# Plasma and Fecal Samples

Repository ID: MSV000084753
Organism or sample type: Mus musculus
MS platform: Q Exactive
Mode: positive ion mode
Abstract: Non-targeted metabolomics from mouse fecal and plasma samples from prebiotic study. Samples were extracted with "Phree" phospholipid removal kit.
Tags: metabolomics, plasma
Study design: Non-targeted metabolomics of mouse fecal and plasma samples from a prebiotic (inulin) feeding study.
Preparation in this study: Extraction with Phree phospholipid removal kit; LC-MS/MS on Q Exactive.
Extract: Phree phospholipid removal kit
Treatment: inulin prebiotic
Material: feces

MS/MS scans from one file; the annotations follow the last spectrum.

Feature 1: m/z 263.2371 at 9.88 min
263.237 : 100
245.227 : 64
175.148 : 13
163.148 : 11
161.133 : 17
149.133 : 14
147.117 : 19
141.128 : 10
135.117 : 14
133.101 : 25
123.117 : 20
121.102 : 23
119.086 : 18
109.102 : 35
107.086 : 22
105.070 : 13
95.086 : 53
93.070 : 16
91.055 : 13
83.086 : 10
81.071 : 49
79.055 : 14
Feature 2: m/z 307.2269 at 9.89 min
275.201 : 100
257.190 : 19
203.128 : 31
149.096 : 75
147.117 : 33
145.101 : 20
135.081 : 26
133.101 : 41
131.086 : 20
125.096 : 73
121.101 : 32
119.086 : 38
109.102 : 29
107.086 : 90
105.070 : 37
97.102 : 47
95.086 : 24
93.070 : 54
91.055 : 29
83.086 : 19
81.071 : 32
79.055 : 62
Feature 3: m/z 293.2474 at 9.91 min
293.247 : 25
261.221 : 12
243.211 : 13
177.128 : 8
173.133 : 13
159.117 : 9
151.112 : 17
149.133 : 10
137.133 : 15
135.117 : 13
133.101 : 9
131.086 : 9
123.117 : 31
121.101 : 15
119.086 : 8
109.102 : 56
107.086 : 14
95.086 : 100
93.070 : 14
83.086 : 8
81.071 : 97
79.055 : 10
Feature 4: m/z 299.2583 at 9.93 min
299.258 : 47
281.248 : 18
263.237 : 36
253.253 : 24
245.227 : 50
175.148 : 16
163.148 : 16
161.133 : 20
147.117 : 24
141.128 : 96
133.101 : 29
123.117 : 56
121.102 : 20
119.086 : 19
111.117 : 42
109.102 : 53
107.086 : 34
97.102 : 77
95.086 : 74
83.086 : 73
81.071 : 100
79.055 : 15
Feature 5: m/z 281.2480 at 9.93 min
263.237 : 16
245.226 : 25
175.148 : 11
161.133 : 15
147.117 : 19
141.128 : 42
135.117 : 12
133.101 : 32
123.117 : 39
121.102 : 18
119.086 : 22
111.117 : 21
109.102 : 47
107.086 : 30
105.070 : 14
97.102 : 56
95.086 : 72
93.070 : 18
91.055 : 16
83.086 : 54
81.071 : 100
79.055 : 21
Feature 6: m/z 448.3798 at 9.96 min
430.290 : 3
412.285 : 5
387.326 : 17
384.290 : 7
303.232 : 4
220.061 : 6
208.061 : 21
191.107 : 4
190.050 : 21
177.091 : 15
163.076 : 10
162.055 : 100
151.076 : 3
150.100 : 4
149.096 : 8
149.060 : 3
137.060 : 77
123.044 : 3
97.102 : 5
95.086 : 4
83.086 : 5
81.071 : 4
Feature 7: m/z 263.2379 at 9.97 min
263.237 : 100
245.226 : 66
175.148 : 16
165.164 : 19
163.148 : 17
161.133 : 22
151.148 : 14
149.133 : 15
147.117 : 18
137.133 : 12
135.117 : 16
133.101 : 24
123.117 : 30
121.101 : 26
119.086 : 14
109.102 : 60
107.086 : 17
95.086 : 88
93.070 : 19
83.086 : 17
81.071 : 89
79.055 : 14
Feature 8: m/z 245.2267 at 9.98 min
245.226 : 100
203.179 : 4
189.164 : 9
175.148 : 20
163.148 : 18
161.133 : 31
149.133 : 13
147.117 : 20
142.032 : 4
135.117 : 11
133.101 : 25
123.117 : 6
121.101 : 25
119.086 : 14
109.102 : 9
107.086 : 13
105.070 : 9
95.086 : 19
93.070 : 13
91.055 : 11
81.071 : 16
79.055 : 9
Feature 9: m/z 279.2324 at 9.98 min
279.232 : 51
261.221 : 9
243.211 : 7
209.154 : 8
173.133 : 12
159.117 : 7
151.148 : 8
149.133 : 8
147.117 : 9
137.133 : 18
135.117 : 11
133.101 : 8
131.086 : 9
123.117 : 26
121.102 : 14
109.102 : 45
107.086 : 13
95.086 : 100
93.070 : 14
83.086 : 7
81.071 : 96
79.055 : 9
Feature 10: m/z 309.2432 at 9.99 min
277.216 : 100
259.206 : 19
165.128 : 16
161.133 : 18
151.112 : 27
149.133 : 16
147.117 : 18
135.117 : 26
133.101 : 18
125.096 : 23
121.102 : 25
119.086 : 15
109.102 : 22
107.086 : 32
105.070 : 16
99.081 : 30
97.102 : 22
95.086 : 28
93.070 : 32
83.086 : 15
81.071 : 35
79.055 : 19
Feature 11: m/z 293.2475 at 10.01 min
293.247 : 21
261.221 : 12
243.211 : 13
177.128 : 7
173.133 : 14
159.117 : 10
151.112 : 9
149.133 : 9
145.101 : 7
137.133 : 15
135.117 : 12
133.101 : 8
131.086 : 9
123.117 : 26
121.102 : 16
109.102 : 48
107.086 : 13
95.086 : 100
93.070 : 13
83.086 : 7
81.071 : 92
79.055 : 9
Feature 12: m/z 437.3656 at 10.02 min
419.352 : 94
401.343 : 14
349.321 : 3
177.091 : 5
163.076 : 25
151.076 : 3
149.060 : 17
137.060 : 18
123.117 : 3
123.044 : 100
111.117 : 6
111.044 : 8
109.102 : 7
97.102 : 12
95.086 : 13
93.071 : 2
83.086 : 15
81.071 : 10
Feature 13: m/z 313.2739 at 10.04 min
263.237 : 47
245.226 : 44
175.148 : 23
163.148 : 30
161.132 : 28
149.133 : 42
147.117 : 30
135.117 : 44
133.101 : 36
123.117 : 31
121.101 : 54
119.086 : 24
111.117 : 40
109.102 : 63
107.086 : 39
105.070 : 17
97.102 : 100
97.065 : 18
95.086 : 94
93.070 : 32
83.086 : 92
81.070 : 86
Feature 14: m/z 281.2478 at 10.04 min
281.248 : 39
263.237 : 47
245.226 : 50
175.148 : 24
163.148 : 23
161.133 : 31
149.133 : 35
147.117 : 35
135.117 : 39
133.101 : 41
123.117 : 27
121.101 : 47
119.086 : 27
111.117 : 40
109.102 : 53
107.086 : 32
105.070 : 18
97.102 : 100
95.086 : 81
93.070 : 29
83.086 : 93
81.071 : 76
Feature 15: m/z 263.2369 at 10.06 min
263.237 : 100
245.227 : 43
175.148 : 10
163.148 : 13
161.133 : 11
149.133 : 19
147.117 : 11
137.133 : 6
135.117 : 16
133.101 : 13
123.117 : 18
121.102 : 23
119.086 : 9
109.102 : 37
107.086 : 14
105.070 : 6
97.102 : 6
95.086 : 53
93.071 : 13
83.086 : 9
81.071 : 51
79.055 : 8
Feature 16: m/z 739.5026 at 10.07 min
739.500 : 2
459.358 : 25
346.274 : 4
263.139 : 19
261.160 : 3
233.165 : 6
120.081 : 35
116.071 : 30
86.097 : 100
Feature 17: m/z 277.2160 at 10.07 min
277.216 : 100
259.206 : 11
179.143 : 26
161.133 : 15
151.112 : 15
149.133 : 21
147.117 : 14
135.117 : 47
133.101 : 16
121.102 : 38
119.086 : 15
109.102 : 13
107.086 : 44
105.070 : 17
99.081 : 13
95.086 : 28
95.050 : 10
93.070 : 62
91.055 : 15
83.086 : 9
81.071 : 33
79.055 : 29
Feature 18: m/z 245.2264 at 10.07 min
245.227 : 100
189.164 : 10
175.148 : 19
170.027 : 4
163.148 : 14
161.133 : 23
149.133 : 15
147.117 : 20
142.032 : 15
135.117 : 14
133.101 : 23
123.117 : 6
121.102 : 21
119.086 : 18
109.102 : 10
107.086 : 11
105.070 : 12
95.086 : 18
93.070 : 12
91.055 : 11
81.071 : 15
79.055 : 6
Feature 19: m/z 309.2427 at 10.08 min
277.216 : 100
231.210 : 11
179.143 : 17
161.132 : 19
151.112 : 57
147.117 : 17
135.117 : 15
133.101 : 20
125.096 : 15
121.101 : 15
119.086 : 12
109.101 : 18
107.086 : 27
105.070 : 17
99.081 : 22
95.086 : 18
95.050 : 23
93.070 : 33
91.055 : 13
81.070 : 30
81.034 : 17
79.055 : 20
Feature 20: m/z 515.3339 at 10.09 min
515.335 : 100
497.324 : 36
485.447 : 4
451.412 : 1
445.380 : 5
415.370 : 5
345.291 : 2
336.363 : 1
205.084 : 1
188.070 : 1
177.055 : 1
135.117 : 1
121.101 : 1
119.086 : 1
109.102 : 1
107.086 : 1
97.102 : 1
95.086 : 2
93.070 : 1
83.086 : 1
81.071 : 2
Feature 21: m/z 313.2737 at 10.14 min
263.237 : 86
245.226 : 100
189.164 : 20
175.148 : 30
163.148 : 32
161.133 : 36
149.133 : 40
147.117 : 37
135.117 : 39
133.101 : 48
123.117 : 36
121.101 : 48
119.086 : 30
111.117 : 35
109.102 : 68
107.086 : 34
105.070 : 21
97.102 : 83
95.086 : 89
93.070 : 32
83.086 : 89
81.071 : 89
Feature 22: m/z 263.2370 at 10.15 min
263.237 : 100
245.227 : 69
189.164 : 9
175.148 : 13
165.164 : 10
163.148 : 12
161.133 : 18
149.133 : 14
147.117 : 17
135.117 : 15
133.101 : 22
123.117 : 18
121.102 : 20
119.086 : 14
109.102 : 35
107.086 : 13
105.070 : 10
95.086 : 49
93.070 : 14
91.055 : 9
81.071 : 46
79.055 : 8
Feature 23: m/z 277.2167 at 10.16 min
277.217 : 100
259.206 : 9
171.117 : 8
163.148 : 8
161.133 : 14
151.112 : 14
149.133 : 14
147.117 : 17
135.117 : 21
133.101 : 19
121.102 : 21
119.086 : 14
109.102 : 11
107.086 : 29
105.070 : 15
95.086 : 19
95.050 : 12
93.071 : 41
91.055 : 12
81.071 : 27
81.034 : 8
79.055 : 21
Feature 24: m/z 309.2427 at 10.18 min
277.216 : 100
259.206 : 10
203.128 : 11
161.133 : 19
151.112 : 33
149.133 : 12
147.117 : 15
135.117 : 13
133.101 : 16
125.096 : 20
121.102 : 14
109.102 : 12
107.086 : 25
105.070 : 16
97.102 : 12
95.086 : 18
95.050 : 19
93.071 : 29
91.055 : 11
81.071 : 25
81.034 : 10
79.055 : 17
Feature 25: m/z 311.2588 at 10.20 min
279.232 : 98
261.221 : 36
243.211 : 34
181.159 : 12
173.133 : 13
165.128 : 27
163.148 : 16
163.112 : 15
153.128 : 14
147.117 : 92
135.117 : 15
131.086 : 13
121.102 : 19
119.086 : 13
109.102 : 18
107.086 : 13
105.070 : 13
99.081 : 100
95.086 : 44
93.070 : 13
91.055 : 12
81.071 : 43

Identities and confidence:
1 (263.2371): The ion is C18H31O+.
Fragment ions: 79.055 = C6H7+; 81.071 = C6H9+; 83.086 = C6H11+; 91.055 = C7H7+; 93.070 = C7H9+; 95.086 = C7H11+; 105.070 = C8H9+; 107.086 = C8H11+; 109.102 = C8H13+; 119.086 = C9H11+; 121.102 = C9H13+; 123.117 = C9H15+; 133.101 = C10H13+; 135.117 = C10H15+; 141.128 = C9H17O+; 147.117 = C11H15+; 149.133 = C11H17+; 161.133 = C12H17+; 163.148 = C12H19+; 175.148 = C13H19+ (loss of C5H12O); 245.227 = C18H29+ (loss of H2O); 263.237 = C18H31O+ (precursor)
2 (307.2269): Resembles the [M+H-2H2O]+ spectrum of FA 18:2;O3 (m/z 293.2111); the precursor differs by +CH2. Ion formula C19H31O3+. Most simply one more CH2 (methylated form or homolog), position undetermined. The link is tentative.
Fragment ions: 79.055 = C6H7+; 81.071 = C6H9+; 83.086 = C6H11+; 91.055 = C7H7+; 93.070 = C7H9+; 95.086 = C7H11+; 97.102 = C7H13+; 105.070 = C8H9+; 107.086 = C8H11+; 109.102 = C8H13+; 119.086 = C9H11+; 121.101 = C9H13+; 125.096 = C8H13O+; 131.086 = C10H11+; 133.101 = C10H13+; 135.081 = C9H11O+; 145.101 = C11H13+; 147.117 = C11H15+; 149.096 = C10H13O+; 257.190 = C18H25O+ (loss of CH6O2); 275.201 = C18H27O2+ (loss of CH4O)
3 (293.2474): C19H33O2+; most likely C19H32O2 as [M+H]+. No structure assigned.
Fragment ions: 79.055 = C6H7+; 81.071 = C6H9+; 83.086 = C6H11+; 93.070 = C7H9+; 95.086 = C7H11+; 107.086 = C8H11+; 109.102 = C8H13+; 119.086 = C9H11+; 121.101 = C9H13+; 123.117 = C9H15+; 131.086 = C10H11+; 133.101 = C10H13+; 135.117 = C10H15+; 137.133 = C10H17+; 149.133 = C11H17+; 151.112 = C10H15O+; 159.117 = C12H15+; 177.128 = C12H17O+; 243.211 = C18H27+ (loss of CH6O2); 261.221 = C18H29O+ (loss of CH4O); 293.247 = C19H33O2+ (precursor)
4 (299.2583): The ion is C18H35O3+.
Fragment ions: 79.055 = C6H7+; 81.071 = C6H9+; 83.086 = C6H11+; 95.086 = C7H11+; 97.102 = C7H13+; 107.086 = C8H11+; 109.102 = C8H13+; 111.117 = C8H15+; 119.086 = C9H11+; 121.102 = C9H13+; 123.117 = C9H15+; 133.101 = C10H13+; 141.128 = C9H17O+; 147.117 = C11H15+; 161.133 = C12H17+; 163.148 = C12H19+; 245.227 = C18H29+ (loss of 3 H2O); 253.253 = C17H33O+ (loss of CH2O2); 263.237 = C18H31O+ (loss of 2 H2O); 281.248 = C18H33O2+ (loss of H2O); 299.258 = C18H35O3+ (precursor)
5 (281.2480): The ion is C18H33O2+. Class: Fatty Acyls.
Fragment ions: 79.055 = C6H7+; 81.071 = C6H9+; 83.086 = C6H11+; 91.055 = C7H7+; 93.070 = C7H9+; 95.086 = C7H11+; 97.102 = C7H13+; 105.070 = C8H9+; 107.086 = C8H11+; 109.102 = C8H13+; 111.117 = C8H15+; 119.086 = C9H11+; 121.102 = C9H13+; 123.117 = C9H15+; 133.101 = C10H13+; 135.117 = C10H15+; 141.128 = C9H17O+; 147.117 = C11H15+; 245.226 = C18H29+ (loss of 2 H2O); 263.237 = C18H31O+ (loss of H2O)
6 (448.3798): Unknown.
7 (263.2379): The ion is C18H31O+. Class: Fatty Acyls.
Fragment ions: 79.055 = C6H7+; 81.071 = C6H9+; 83.086 = C6H11+; 93.070 = C7H9+; 95.086 = C7H11+; 107.086 = C8H11+; 109.102 = C8H13+; 119.086 = C9H11+; 121.101 = C9H13+; 123.117 = C9H15+; 133.101 = C10H13+; 135.117 = C10H15+; 137.133 = C10H17+; 147.117 = C11H15+; 149.133 = C11H17+; 151.148 = C11H19+; 161.133 = C12H17+; 163.148 = C12H19+; 165.164 = C12H21+ (loss of C6H10O); 175.148 = C13H19+ (loss of C5H12O); 245.226 = C18H29+ (loss of H2O); 263.237 = C18H31O+ (precursor)
8 (245.2267): The ion is C18H29+.
Fragment ions: 79.055 = C6H7+; 81.071 = C6H9+; 91.055 = C7H7+; 93.070 = C7H9+; 95.086 = C7H11+; 105.070 = C8H9+; 107.086 = C8H11+; 109.102 = C8H13+; 119.086 = C9H11+; 121.101 = C9H13+; 123.117 = C9H15+; 133.101 = C10H13+; 135.117 = C10H15+; 147.117 = C11H15+ (loss of C7H14); 149.133 = C11H17+ (loss of C7H12); 161.133 = C12H17+ (loss of C6H12); 163.148 = C12H19+ (loss of C6H10); 175.148 = C13H19+ (loss of C5H10); 189.164 = C14H21+ (loss of C4H8); 203.179 = C15H23+ (loss of C3H6); 245.226 = C18H29+ (precursor)
9 (279.2324): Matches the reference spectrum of FA 18:3: C18H30O2, ion [M+H]+.
Fragment ions: 79.055 = C6H7+; 81.071 = C6H9+; 83.086 = C6H11+; 93.070 = C7H9+; 95.086 = C7H11+; 107.086 = C8H11+; 109.102 = C8H13+; 121.102 = C9H13+; 123.117 = C9H15+; 131.086 = C10H11+; 133.101 = C10H13+; 135.117 = C10H15+; 137.133 = C10H17+; 147.117 = C11H15+; 149.133 = C11H17+; 151.148 = C11H19+; 209.154 = C13H21O2+ (loss of C5H10); 243.211 = C18H27+ (loss of 2 H2O); 261.221 = C18H29O+ (loss of H2O); 279.232 = C18H31O2+ (precursor)
10 (309.2432): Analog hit: FA 18:3;O | [M+H]+ | delta +14.0157 | +CH2. So [M+H]+ of C19H32O3. The link is tentative.
Fragment ions: 79.055 = C6H7+; 81.071 = C6H9+; 83.086 = C6H11+; 93.070 = C7H9+; 95.086 = C7H11+; 97.102 = C7H13+; 99.081 = C6H11O+; 105.070 = C8H9+; 107.086 = C8H11+; 109.102 = C8H13+; 119.086 = C9H11+; 121.102 = C9H13+; 125.096 = C8H13O+; 133.101 = C10H13+; 135.117 = C10H15+; 147.117 = C11H15+; 149.133 = C11H17+; 151.112 = C10H15O+; 161.133 = C12H17+; 165.128 = C11H17O+; 277.216 = C18H29O2+ (loss of CH4O)
11 (293.2475): C19H33O2+; most likely C19H32O2 as [M+H]+. No structure assigned.
Fragment ions: 79.055 = C6H7+; 81.071 = C6H9+; 83.086 = C6H11+; 93.070 = C7H9+; 95.086 = C7H11+; 107.086 = C8H11+; 109.102 = C8H13+; 121.102 = C9H13+; 123.117 = C9H15+; 131.086 = C10H11+; 133.101 = C10H13+; 135.117 = C10H15+; 137.133 = C10H17+; 145.101 = C11H13+; 149.133 = C11H17+; 151.112 = C10H15O+; 159.117 = C12H15+; 177.128 = C12H17O+; 243.211 = C18H27+ (loss of CH6O2); 261.221 = C18H29O+ (loss of CH4O); 293.247 = C19H33O2+ (precursor)
12 (437.3656): C27H49O4+; most likely C27H48O4 as [M+H]+. No structure assigned.
Chance of each structure for C27H48O4 [M+H]+: OCCCCCCCCCCCCCCCCCCCC(O)Cc1cc(O)cc(O)c1 (in silico): 0.07; CCCCCCC(O)C(O)CCCCCCCCCCCCCc1cc(O)cc(O)c1 (in silico): 0.06; something else: 0.87
Fragment ions: 81.071 = C6H9+; 83.086 = C6H11+; 95.086 = C7H11+; 97.102 = C7H13+; 109.102 = C8H13+; 111.044 = C6H7O2+; 111.117 = C8H15+; 123.044 = C7H7O2+; 137.060 = C8H9O2+; 149.060 = C9H9O2+; 163.076 = C10H11O2+; 177.091 = C11H13O2+; 401.343 = C27H45O2+ (loss of 2 H2O); 419.352 = C27H47O3+ (loss of H2O)
13 (313.2739): The ion is C19H37O3+.
Chance of each structure for C19H36O3 [M+H]+: CCCCCCCCC1OC1CCCCCCCC(=O)OC: 0.14; something else: 0.86
Fragment ions: 81.070 = C6H9+; 83.086 = C6H11+; 93.070 = C7H9+; 95.086 = C7H11+; 97.065 = C6H9O+; 97.102 = C7H13+; 105.070 = C8H9+; 107.086 = C8H11+; 109.102 = C8H13+; 111.117 = C8H15+; 119.086 = C9H11+; 121.101 = C9H13+; 123.117 = C9H15+; 133.101 = C10H13+; 135.117 = C10H15+; 147.117 = C11H15+; 149.133 = C11H17+; 161.132 = C12H17+; 163.148 = C12H19+; 245.226 = C18H29+ (loss of CH8O3); 263.237 = C18H31O+ (loss of CH6O2)
14 (281.2478): The ion is C18H33O2+.
Fragment ions: 81.071 = C6H9+; 83.086 = C6H11+; 93.070 = C7H9+; 95.086 = C7H11+; 97.102 = C7H13+; 105.070 = C8H9+; 107.086 = C8H11+; 109.102 = C8H13+; 111.117 = C8H15+; 119.086 = C9H11+; 121.101 = C9H13+; 123.117 = C9H15+; 133.101 = C10H13+; 135.117 = C10H15+; 147.117 = C11H15+; 149.133 = C11H17+; 163.148 = C12H19+; 245.226 = C18H29+ (loss of 2 H2O); 263.237 = C18H31O+ (loss of H2O); 281.248 = C18H33O2+ (precursor)
15 (263.2369): The ion is C18H31O+. Class: Fatty Acyls. May be an in-source fragment.
Fragment ions: 79.055 = C6H7+; 81.071 = C6H9+; 83.086 = C6H11+; 93.071 = C7H9+; 95.086 = C7H11+; 97.102 = C7H13+; 105.070 = C8H9+; 107.086 = C8H11+; 109.102 = C8H13+; 119.086 = C9H11+; 121.102 = C9H13+; 123.117 = C9H15+; 133.101 = C10H13+; 135.117 = C10H15+; 137.133 = C10H17+; 147.117 = C11H15+; 149.133 = C11H17+; 161.133 = C12H17+; 163.148 = C12H19+; 175.148 = C13H19+ (loss of C5H12O); 245.227 = C18H29+ (loss of H2O); 263.237 = C18H31O+ (precursor)
16 (739.5026): C42H67N4O7+; most likely C42H66N4O7 as [M+H]+. No structure assigned.
Chance of each structure for C42H66N4O7 [M+H]+: CCCCCC=CCC=CCCCCCCCC(=O)NC(C(=O)NC(C(=O)NC(Cc1ccccc1)C(=O)N1CCCC1C(=O)O)C(C)CC)C(C)O (in silico): 0.18; something else: 0.82
Fragment ions: 86.097 = C5H12N+; 116.071 = C5H10NO2+; 120.081 = C8H10N+; 233.165 = C14H21N2O+; 263.139 = C14H19N2O3+; 459.358 = C28H47N2O3+; 739.500 = C42H67N4O7+ (precursor)
17 (277.2160): The ion is C18H29O2+. Co-elutes with 19, which gives this ion as a fragment: possibly formed in the source.
Fragment ions: 79.055 = C6H7+; 81.071 = C6H9+; 83.086 = C6H11+; 91.055 = C7H7+; 93.070 = C7H9+; 95.050 = C6H7O+; 95.086 = C7H11+; 99.081 = C6H11O+; 105.070 = C8H9+; 107.086 = C8H11+; 109.102 = C8H13+; 119.086 = C9H11+; 121.102 = C9H13+; 133.101 = C10H13+; 135.117 = C10H15+; 147.117 = C11H15+; 149.133 = C11H17+; 151.112 = C10H15O+; 161.133 = C12H17+; 179.143 = C12H19O+ (loss of C6H10O); 259.206 = C18H27O+ (loss of H2O); 277.216 = C18H29O2+ (precursor)
18 (245.2264): The ion is C18H29+.
Chance of each structure for C18H30O [M+H-H2O]+: octadeca-7,9,12,15-tetraen-6-ol, CCC=CCC=CCC=CC=CC(O)CCCCC: 0.26; octadeca-3,6,10,12-tetraen-9-ol, CCC=CCC=CCC(O)C=CC=CCCCCC: 0.06; octadeca-4,6,9,12-tetraen-3-ol, CCCCCC=CCC=CCC=CC=CC(O)CC: 0.04; something else: 0.64
Fragment ions: 79.055 = C6H7+; 81.071 = C6H9+; 91.055 = C7H7+; 93.070 = C7H9+; 95.086 = C7H11+; 105.070 = C8H9+; 107.086 = C8H11+; 109.102 = C8H13+; 119.086 = C9H11+; 121.102 = C9H13+; 123.117 = C9H15+; 133.101 = C10H13+; 135.117 = C10H15+; 147.117 = C11H15+ (loss of C7H14); 149.133 = C11H17+ (loss of C7H12); 161.133 = C12H17+ (loss of C6H12); 163.148 = C12H19+ (loss of C6H10); 175.148 = C13H19+ (loss of C5H10); 189.164 = C14H21+ (loss of C4H8); 245.227 = C18H29+ (precursor)
19 (309.2427): The ion is C19H33O3+.
Fragment ions: 79.055 = C6H7+; 81.034 = C5H5O+; 81.070 = C6H9+; 91.055 = C7H7+; 93.070 = C7H9+; 95.050 = C6H7O+; 95.086 = C7H11+; 99.081 = C6H11O+; 105.070 = C8H9+; 107.086 = C8H11+; 109.101 = C8H13+; 119.086 = C9H11+; 121.101 = C9H13+; 125.096 = C8H13O+; 133.101 = C10H13+; 135.117 = C10H15+; 147.117 = C11H15+; 151.112 = C10H15O+; 161.132 = C12H17+; 179.143 = C12H19O+; 231.210 = C17H27+ (loss of C2H6O3); 277.216 = C18H29O2+ (loss of CH4O)
20 (515.3339): The ion is C29H48NaO6+. This ion alone may not settle the call.
Fragment ions: 81.071 = C6H9+; 95.086 = C7H11+; 497.324 = C29H46NaO5+ (loss of H2O); 515.335 = C29H48NaO6+ (precursor)
21 (313.2737): The ion is C19H37O3+. May be an in-source fragment.
Fragment ions: 81.071 = C6H9+; 83.086 = C6H11+; 93.070 = C7H9+; 95.086 = C7H11+; 97.102 = C7H13+; 105.070 = C8H9+; 107.086 = C8H11+; 109.102 = C8H13+; 111.117 = C8H15+; 119.086 = C9H11+; 121.101 = C9H13+; 123.117 = C9H15+; 133.101 = C10H13+; 135.117 = C10H15+; 147.117 = C11H15+; 149.133 = C11H17+; 161.133 = C12H17+; 163.148 = C12H19+; 245.226 = C18H29+ (loss of CH8O3); 263.237 = C18H31O+ (loss of CH6O2)
22 (263.2370): The ion is C18H31O+. May be an in-source fragment.
Fragment ions: 79.055 = C6H7+; 81.071 = C6H9+; 91.055 = C7H7+; 93.070 = C7H9+; 95.086 = C7H11+; 105.070 = C8H9+; 107.086 = C8H11+; 109.102 = C8H13+; 119.086 = C9H11+; 121.102 = C9H13+; 123.117 = C9H15+; 133.101 = C10H13+; 135.117 = C10H15+; 147.117 = C11H15+; 149.133 = C11H17+; 161.133 = C12H17+; 163.148 = C12H19+; 165.164 = C12H21+ (loss of C6H10O); 175.148 = C13H19+ (loss of C5H12O); 189.164 = C14H21+ (loss of C4H10O); 245.227 = C18H29+ (loss of H2O); 263.237 = C18H31O+ (precursor)
23 (277.2167): The ion is C18H29O2+.
Fragment ions: 79.055 = C6H7+; 81.034 = C5H5O+; 81.071 = C6H9+; 91.055 = C7H7+; 93.071 = C7H9+; 95.050 = C6H7O+; 95.086 = C7H11+; 105.070 = C8H9+; 107.086 = C8H11+; 109.102 = C8H13+; 119.086 = C9H11+; 121.102 = C9H13+; 133.101 = C10H13+; 135.117 = C10H15+; 147.117 = C11H15+; 149.133 = C11H17+; 151.112 = C10H15O+; 161.133 = C12H17+; 163.148 = C12H19+; 259.206 = C18H27O+ (loss of H2O); 277.217 = C18H29O2+ (precursor)
24 (309.2427): The ion is C19H33O3+.
Fragment ions: 79.055 = C6H7+; 81.034 = C5H5O+; 81.071 = C6H9+; 91.055 = C7H7+; 93.071 = C7H9+; 95.050 = C6H7O+; 95.086 = C7H11+; 97.102 = C7H13+; 105.070 = C8H9+; 107.086 = C8H11+; 109.102 = C8H13+; 121.102 = C9H13+; 125.096 = C8H13O+; 133.101 = C10H13+; 135.117 = C10H15+; 147.117 = C11H15+; 149.133 = C11H17+; 151.112 = C10H15O+; 161.133 = C12H17+; 259.206 = C18H27O+ (loss of CH6O2); 277.216 = C18H29O2+ (loss of CH4O)
25 (311.2588): The ion is C19H35O3+.
Fragment ions: 81.071 = C6H9+; 91.055 = C7H7+; 93.070 = C7H9+; 95.086 = C7H11+; 99.081 = C6H11O+; 105.070 = C8H9+; 107.086 = C8H11+; 109.102 = C8H13+; 119.086 = C9H11+; 121.102 = C9H13+; 131.086 = C10H11+; 135.117 = C10H15+; 147.117 = C11H15+; 153.128 = C10H17O+; 163.112 = C11H15O+; 163.148 = C12H19+; 165.128 = C11H17O+; 181.159 = C12H21O+; 243.211 = C18H27+ (loss of CH8O3); 261.221 = C18H29O+ (loss of CH6O2); 279.232 = C18H31O2+ (loss of CH4O)
